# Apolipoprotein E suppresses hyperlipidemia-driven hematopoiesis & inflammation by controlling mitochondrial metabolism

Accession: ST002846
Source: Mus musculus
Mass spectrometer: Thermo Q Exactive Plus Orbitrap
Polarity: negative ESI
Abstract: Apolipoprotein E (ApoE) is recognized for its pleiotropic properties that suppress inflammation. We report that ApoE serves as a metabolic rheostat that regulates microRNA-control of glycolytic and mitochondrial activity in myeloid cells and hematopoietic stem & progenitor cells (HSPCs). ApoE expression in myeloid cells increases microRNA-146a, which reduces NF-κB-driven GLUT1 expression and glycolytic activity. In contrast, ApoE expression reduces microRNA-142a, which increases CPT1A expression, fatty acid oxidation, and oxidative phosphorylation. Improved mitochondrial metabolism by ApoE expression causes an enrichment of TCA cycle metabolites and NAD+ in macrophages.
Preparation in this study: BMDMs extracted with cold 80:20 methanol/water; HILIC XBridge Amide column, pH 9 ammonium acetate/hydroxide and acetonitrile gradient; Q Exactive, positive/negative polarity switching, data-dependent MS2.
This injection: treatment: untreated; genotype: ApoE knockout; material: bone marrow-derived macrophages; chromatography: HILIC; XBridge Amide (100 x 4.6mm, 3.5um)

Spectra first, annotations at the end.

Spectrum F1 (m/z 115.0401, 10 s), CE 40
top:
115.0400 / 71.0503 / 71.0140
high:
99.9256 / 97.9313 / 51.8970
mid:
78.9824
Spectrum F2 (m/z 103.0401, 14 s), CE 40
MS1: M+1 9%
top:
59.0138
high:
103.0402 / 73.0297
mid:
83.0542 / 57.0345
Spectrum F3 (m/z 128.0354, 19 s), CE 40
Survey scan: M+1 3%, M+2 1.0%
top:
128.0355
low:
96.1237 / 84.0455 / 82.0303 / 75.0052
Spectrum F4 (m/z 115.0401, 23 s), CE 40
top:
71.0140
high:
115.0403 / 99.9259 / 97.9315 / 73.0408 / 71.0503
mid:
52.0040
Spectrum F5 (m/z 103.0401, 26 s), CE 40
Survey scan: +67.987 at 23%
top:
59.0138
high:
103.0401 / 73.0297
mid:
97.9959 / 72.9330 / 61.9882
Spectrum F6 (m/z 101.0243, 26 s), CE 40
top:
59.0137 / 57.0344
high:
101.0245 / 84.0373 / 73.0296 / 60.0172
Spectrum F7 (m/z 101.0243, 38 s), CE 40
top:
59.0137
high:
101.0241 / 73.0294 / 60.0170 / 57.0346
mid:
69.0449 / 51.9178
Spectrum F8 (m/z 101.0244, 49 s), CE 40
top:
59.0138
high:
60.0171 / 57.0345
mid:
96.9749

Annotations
F1 (115.0401): Likely formula C5H8O3 ([M-H]-, ion C5H7O3-).
Peak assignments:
- 71.0140: C3H3O2- (loss of C2H4O)
- 71.0503: C4H7O- (loss of CO2)
- 115.0400: precursor
F2 (103.0401): Composition C4H7O3-; not identified further. Class: Organooxygen compounds.
Peak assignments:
- 57.0345: C3H5O- (loss of CH2O2)
- 59.0138: C2H3O2- (loss of C2H4O)
- 73.0297: C3H5O2- (loss of CH2O)
- 103.0402: precursor
F3 (128.0354): Composition C5H6NO3-; not identified further.
Peak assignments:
- 82.0303: C4H4NO- (loss of CH2O2)
- 84.0455: C4H6NO- (loss of CO2)
- 128.0355: precursor
F4 (115.0401): Likely formula C5H8O3 ([M-H]-, ion C5H7O3-). Estimated probability 0.97.
Chance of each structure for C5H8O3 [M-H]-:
- Levulinic acid, CC(=O)CCC(=O)O, p=32%
- 2-Oxopentanoic acid, CCCC(=O)C(=O)O, p=3%
- something else, p=65%
Peak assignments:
- 71.0140: C3H3O2- (loss of C2H4O)
- 71.0503: C4H7O- (loss of CO2)
- 115.0403: precursor
F5 (103.0401): Composition C4H7O3-; not identified further.
Peak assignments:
- 59.0138: C2H3O2- (loss of C2H4O)
- 73.0297: C3H5O2- (loss of CH2O)
- 103.0401: precursor
F6 (101.0243): Composition C4H5O3-; not identified further.
Peak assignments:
- 57.0344: C3H5O- (loss of CO2)
- 59.0137: C2H3O2- (loss of C2H2O)
- 73.0296: C3H5O2- (loss of CO)
- 101.0245: precursor
F7 (101.0243): Composition C4H5O3-; not identified further. Estimated probability 1.00.
Peak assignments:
- 57.0346: C3H5O- (loss of CO2)
- 59.0137: C2H3O2- (loss of C2H2O)
- 73.0294: C3H5O2- (loss of CO)
- 101.0241: precursor
F8 (101.0244): Composition C4H5O3-; not identified further. Estimated probability 1.00.
Peak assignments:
- 57.0345: C3H5O- (loss of CO2)
- 59.0138: C2H3O2- (loss of C2H2O)
